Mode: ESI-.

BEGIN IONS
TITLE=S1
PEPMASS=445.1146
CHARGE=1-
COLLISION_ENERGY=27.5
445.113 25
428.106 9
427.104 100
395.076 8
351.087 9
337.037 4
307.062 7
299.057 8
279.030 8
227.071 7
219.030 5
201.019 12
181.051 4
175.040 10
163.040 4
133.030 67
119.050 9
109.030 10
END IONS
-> C22H21O10-; most likely C22H22O10 as [M-H]-. No structure assigned. Confidence 0.99.
Fragment ions: 445.113 C22H21O10- (precursor); 427.104 C22H19O9- loss of H2O; 351.087 C20H15O6- loss of C2H6O4; 307.062 C18H11O5-; 299.057 C16H11O6-; 227.071 C14H11O3-; 219.030 C11H7O5-; 181.051 C9H9O4-; 175.040 C10H7O3-; 163.040 C9H7O3-; 133.030 C8H5O2-; 119.050 C8H7O-; 109.030 C6H5O2-

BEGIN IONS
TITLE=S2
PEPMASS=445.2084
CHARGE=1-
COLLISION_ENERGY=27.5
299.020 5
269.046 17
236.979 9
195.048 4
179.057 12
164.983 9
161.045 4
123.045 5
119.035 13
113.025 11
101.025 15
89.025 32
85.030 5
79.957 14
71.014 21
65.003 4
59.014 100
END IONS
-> Composition C21H33O10-; not identified further. Class: Prenol lipids. Confidence 0.99.
Fragment ions: 179.057 C6H11O6-; 161.045 C6H9O5-; 123.045 C7H7O2-; 119.035 C4H7O4-; 113.025 C5H5O3-; 101.025 C4H5O3-; 89.025 C3H5O3-; 85.030 C4H5O2-; 71.014 C3H3O2-; 65.003 C4HO-; 59.014 C2H3O2-
Possible structures (probability): CC(C=CC1(O)C(C)(C)CC(OC2OC(CO)C(O)C(O)C2O)CC1(C)O)=CC(=O)O as [M-H]- 0.05; CC(=O)C=CC=C1C(C)(C)CC(OC2OC(CO)C(O)C(O)C2O)CC1(C)O as [M+HCOO]- 0.04; CC(=CCC(COC1OC(CO)C(O)C(O)C1O)C(C)C(=O)O)CC1CC(C)C(=O)O1 as [M-H]- 0.03; other 0.88

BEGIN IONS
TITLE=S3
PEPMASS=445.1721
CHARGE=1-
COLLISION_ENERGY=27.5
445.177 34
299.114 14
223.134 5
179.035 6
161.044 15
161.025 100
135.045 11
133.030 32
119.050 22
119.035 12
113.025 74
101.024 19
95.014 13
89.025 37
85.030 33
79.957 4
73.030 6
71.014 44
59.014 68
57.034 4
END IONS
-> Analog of Verbasoside (CC1OC(OC2C(O)C(CO)OC(OCCc3ccc(O)c(O)c3)C2O)C(O)C(O)C1O); mass difference -15.9949, -O. That gives C20H30O11 ([M-H]-). The link is tentative.
Fragment ions: 445.177 C20H29O11- (precursor); 299.114 C14H19O7-; 135.045 C8H7O2-; 119.050 C8H7O-; 119.035 C4H7O4-; 113.025 C5H5O3-; 101.024 C4H5O3-; 95.014 C5H3O2-; 89.025 C3H5O3-; 85.030 C4H5O2-; 73.030 C3H5O2-; 71.014 C3H3O2-; 59.014 C2H3O2-; 57.034 C3H5O-

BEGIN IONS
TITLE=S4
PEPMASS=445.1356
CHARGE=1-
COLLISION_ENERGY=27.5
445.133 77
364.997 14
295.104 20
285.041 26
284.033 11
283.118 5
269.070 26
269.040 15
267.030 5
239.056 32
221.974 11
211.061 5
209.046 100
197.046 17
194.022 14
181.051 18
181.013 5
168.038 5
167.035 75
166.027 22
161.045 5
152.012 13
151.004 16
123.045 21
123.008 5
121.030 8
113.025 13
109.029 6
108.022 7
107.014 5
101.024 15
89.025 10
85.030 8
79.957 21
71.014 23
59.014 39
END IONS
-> C19H25O12-; most likely C19H26O12 as [M-H]-. No structure assigned. Class: Tannins. Confidence 0.96.
Fragment ions: 445.133 C19H25O12- (precursor); 295.104 C11H19O9-; 239.056 C11H11O6-; 211.061 C10H11O5-; 209.046 C10H9O5-; 197.046 C9H9O5-; 194.022 C9H6O5-•; 181.051 C9H9O4-; 167.035 C8H7O4-; 166.027 C8H6O4-•; 161.045 C6H9O5-; 152.012 C7H4O4-•; 123.045 C7H7O2-; 121.030 C7H5O2-; 113.025 C5H5O3-; 109.029 C6H5O2-; 101.024 C4H5O3-; 89.025 C3H5O3-; 85.030 C4H5O2-; 71.014 C3H3O2-; 59.014 C2H3O2-

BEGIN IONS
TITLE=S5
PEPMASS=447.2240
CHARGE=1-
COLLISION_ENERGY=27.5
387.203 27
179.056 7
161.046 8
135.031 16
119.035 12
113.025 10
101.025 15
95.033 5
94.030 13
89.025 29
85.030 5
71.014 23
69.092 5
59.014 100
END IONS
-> Composition C21H35O10-; not identified further. Class: Prenol lipids. Confidence 1.00.
Fragment ions: 387.203 C19H31O8- loss of C2H4O2; 179.056 C6H11O6-; 161.046 C6H9O5-; 119.035 C4H7O4-; 113.025 C5H5O3-; 101.025 C4H5O3-; 89.025 C3H5O3-; 85.030 C4H5O2-; 71.014 C3H3O2-; 59.014 C2H3O2-

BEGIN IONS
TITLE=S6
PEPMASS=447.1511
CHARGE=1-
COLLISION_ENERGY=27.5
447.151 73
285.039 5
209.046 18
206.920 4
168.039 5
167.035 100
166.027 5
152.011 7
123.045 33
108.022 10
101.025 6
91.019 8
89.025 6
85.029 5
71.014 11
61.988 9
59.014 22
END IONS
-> C19H27O12-; most likely C19H28O12 as [M-H]-. No structure assigned. Confidence 1.00.
Fragment ions: 447.151 C19H27O12- (precursor); 209.046 C10H9O5-; 167.035 C8H7O4-; 123.045 C7H7O2-; 101.025 C4H5O3-; 89.025 C3H5O3-; 85.029 C4H5O2-; 71.014 C3H3O2-; 59.014 C2H3O2-

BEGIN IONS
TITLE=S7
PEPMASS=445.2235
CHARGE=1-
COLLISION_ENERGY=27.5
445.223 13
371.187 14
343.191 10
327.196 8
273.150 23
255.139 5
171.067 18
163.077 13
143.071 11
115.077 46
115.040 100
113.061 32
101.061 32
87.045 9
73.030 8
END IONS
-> Composition C25H33O7-; not identified further. Confidence 0.99.
Fragment ions: 445.223 C25H33O7- (precursor); 371.187 C22H27O5- loss of C3H6O2; 343.191 C21H27O4-; 327.196 C21H27O3-; 273.150 C17H21O3-; 255.139 C17H19O2-; 171.067 C8H11O4-; 163.077 C10H11O2-; 143.071 C7H11O3-; 115.077 C6H11O2-; 115.040 C5H7O3-; 113.061 C6H9O2-; 101.061 C5H9O2-; 87.045 C4H7O2-; 73.030 C3H5O2-

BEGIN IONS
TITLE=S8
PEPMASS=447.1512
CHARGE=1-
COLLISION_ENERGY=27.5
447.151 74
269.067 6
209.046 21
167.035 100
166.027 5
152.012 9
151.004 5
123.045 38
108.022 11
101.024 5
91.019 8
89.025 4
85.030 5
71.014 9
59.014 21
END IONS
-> Composition C19H27O12-; not identified further. Confidence 1.00.
Fragment ions: 447.151 C19H27O12- (precursor); 269.067 C12H13O7-; 209.046 C10H9O5-; 167.035 C8H7O4-; 123.045 C7H7O2-; 108.022 C6H4O2-•; 101.024 C4H5O3-; 89.025 C3H5O3-; 85.030 C4H5O2-; 71.014 C3H3O2-; 59.014 C2H3O2-

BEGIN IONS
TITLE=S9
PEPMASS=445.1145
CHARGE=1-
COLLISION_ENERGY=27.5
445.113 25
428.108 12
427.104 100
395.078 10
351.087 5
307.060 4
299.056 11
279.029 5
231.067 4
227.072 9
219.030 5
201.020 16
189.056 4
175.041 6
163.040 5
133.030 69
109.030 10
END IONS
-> C22H21O10-; most likely C22H22O10 as [M-H]-. No structure assigned. Confidence 0.99.
Fragment ions: 445.113 C22H21O10- (precursor); 427.104 C22H19O9- loss of H2O; 395.078 C21H15O8- loss of CH6O2; 351.087 C20H15O6- loss of C2H6O4; 299.056 C16H11O6-; 231.067 C13H11O4-; 227.072 C14H11O3-; 219.030 C11H7O5-; 189.056 C11H9O3-; 175.041 C10H7O3-; 163.040 C9H7O3-; 133.030 C8H5O2-; 109.030 C6H5O2-

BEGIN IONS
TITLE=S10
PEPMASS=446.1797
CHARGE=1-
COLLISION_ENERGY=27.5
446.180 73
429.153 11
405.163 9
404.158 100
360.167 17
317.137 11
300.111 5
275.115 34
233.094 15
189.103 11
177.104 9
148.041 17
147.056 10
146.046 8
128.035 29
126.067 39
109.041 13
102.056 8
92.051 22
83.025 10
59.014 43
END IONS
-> C19H24N7O6-; most likely C19H25N7O6 as [M-H]-. No structure assigned. Class: Carboxylic acids and derivatives. Confidence 0.98.
Fragment ions: 446.180 C19H24N7O6- (precursor); 429.153 C19H21N6O6- loss of NH3; 404.158 C18H22N5O6- loss of CH2N2; 360.167 C17H22N5O4- loss of C2H2N2O2; 317.137 C14H17N6O3-; 300.111 C14H14N5O3-; 275.115 C13H15N4O3-; 233.094 C12H13N2O3-; 189.103 C11H13N2O-; 177.104 C10H13N2O-; 148.041 C8H6NO2-; 147.056 C8H7N2O-; 146.046 C5H8NO4-; 128.035 C5H6NO3-; 126.067 C5H8N3O-; 109.041 C5H5N2O-; 102.056 C4H8NO2-; 92.051 C6H6N-; 83.025 C3H3N2O-; 59.014 C2H3O2-
Possible structures for C19H25N7O6 [M-H]- (probability): NC1=NC2NCC(CNc3ccc(C(=O)NC(CCC(=O)O)C(=O)O)cc3)NC2C(=O)N1 0.37; other 0.63

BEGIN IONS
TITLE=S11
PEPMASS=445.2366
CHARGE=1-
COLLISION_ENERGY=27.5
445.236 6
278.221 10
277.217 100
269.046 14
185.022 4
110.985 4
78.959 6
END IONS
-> C22H38O7P-; most likely C22H39O7P as [M-H]-. No structure assigned. Class: Glycerophospholipids. Confidence 0.98.
Fragment ions: 445.236 C22H38O7P- (precursor); 277.217 C18H29O2-; 185.022 C4H10O6P-; 110.985 CH4O4P-; 78.959 O3P-
Possible structures for C22H39O7P [M-H]- (probability): CCC=CCC=CCC=CCCCCCCCC(=O)OCC(O)COP(=O)(O)OC (in silico) 0.13; CCC=CCC=CCC=CCCCCCCCC(=O)OC(CO)COP(=O)(O)OC (in silico) 0.04; other 0.83

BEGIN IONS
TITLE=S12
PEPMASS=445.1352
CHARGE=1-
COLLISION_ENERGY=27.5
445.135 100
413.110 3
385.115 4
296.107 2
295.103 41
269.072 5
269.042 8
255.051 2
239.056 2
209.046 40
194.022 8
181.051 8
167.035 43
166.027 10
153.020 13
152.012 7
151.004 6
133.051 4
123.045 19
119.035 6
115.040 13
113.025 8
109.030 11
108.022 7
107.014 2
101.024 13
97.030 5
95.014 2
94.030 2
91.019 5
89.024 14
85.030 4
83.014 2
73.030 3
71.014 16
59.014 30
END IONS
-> C19H25O12-; most likely C19H26O12 as [M-H]-. No structure assigned. Class: Tannins. Confidence 1.00.
Fragment ions: 445.135 C19H25O12- (precursor); 413.110 C18H21O11- loss of CH4O; 385.115 C17H21O10- loss of C2H4O2; 295.103 C11H19O9-; 255.051 C11H11O7-; 239.056 C11H11O6-; 209.046 C10H9O5-; 194.022 C9H6O5-•; 181.051 C9H9O4-; 167.035 C8H7O4-; 166.027 C8H6O4-•; 153.020 C7H5O4-; 152.012 C7H4O4-•; 133.051 C5H9O4-; 123.045 C7H7O2-; 119.035 C4H7O4-; 115.040 C5H7O3-; 113.025 C5H5O3-; 109.030 C6H5O2-; 108.022 C6H4O2-•; 101.024 C4H5O3-; 97.030 C5H5O2-; 95.014 C5H3O2-; 89.024 C3H5O3-; 85.030 C4H5O2-; 83.014 C4H3O2-; 73.030 C3H5O2-; 71.014 C3H3O2-; 59.014 C2H3O2-

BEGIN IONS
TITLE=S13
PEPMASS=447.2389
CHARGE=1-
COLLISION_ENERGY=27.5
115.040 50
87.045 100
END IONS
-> C25H35O7-; most likely C25H36O7 as [M-H]-. No structure assigned. Confidence 0.96.
Fragment ions: 115.040 C5H7O3-; 87.045 C4H7O2-

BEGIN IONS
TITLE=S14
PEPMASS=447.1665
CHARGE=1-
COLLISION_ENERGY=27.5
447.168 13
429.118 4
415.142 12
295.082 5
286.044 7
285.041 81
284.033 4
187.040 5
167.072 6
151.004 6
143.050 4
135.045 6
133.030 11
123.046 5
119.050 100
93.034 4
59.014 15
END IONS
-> Best formula C23H28O9 as [M-H]-; not identified further.
Fragment ions: 447.168 C23H27O9- (precursor); 415.142 C22H23O8- loss of CH4O; 295.082 C14H15O7-; 285.041 C15H9O6-; 187.040 C11H7O3-; 167.072 C9H11O3-; 143.050 C10H7O-; 135.045 C8H7O2-; 133.030 C8H5O2-; 123.046 C7H7O2-; 119.050 C8H7O-; 93.034 C6H5O-; 59.014 C2H3O2-

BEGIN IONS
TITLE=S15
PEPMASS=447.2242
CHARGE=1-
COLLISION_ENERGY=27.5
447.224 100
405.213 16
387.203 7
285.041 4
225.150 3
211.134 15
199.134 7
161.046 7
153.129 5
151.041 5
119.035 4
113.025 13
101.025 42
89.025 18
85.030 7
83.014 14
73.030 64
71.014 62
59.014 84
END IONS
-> C21H35O10-; most likely C21H36O10 as [M-H]-. No structure assigned. Confidence 0.97.
Fragment ions: 447.224 C21H35O10- (precursor); 405.213 C19H33O9- loss of C2H2O; 387.203 C19H31O8- loss of C2H4O2; 225.150 C13H21O3-; 211.134 C12H19O3-; 199.134 C11H19O3-; 161.046 C6H9O5-; 153.129 C10H17O-; 151.041 C8H7O3-; 119.035 C4H7O4-; 113.025 C5H5O3-; 101.025 C4H5O3-; 89.025 C3H5O3-; 85.030 C4H5O2-; 83.014 C4H3O2-; 73.030 C3H5O2-; 71.014 C3H3O2-; 59.014 C2H3O2-

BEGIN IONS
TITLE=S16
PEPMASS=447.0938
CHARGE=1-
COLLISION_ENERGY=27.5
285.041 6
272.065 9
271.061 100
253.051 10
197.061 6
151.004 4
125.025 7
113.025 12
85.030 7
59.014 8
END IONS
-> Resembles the [M-H]- spectrum of Chrysophanol glucuronide (Cc1cc(O)c2c(c1)C(=O)c1cccc(OC3OC(C(=O)O)C(O)C(O)C3O)c1C2=O, m/z 429.0827); the precursor differs by +H2O. That gives C21H19O11-. Reads as water added: a hydrated form, or a less dehydrated ion of the same compound. The formula is firmer than the structure.
Fragment ions: 271.061 C15H11O5-; 253.051 C15H9O4-; 113.025 C5H5O3-; 85.030 C4H5O2-; 59.014 C2H3O2-

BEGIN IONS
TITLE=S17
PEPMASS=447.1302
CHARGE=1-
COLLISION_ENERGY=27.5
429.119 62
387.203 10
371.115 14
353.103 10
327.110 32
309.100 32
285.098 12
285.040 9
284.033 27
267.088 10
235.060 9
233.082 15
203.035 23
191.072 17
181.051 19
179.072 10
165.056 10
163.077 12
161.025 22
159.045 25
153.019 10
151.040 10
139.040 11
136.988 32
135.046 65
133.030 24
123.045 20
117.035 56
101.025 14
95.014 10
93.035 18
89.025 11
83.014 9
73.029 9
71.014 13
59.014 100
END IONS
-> C22H23O10-; most likely C22H24O10 as [M-H]-. No structure assigned. Confidence 0.99.
Fragment ions: 429.119 C22H21O9- loss of H2O; 371.115 C20H19O7- loss of C2H4O3; 353.103 C20H17O6- loss of C2H6O4; 327.110 C15H19O8-; 285.098 C13H17O7-; 285.040 C15H9O6-; 284.033 C15H8O6-•; 267.088 C13H15O6-; 233.082 C13H13O4-; 203.035 C11H7O4-; 191.072 C11H11O3-; 181.051 C9H9O4-; 179.072 C10H11O3-; 165.056 C9H9O3-; 163.077 C10H11O2-; 161.025 C9H5O3-; 159.045 C10H7O2-; 153.019 C7H5O4-; 151.040 C8H7O3-; 139.040 C7H7O3-; 135.046 C8H7O2-; 133.030 C8H5O2-; 123.045 C7H7O2-; 117.035 C8H5O-; 101.025 C4H5O3-; 95.014 C5H3O2-; 93.035 C6H5O-; 89.025 C3H5O3-; 83.014 C4H3O2-; 73.029 C3H5O2-; 71.014 C3H3O2-; 59.014 C2H3O2-

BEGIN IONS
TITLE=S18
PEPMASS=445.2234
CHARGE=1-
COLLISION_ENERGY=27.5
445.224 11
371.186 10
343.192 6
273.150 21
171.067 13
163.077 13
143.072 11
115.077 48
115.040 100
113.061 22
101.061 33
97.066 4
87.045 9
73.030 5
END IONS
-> Composition C25H33O7-; not identified further. Confidence 0.99.
Fragment ions: 445.224 C25H33O7- (precursor); 371.186 C22H27O5- loss of C3H6O2; 343.192 C21H27O4-; 273.150 C17H21O3-; 171.067 C8H11O4-; 163.077 C10H11O2-; 143.072 C7H11O3-; 115.077 C6H11O2-; 115.040 C5H7O3-; 113.061 C6H9O2-; 101.061 C5H9O2-; 97.066 C6H9O-; 87.045 C4H7O2-; 73.030 C3H5O2-

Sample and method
Source given for the study: Scutellaria barbata
MS platform: Q Exactive
Title: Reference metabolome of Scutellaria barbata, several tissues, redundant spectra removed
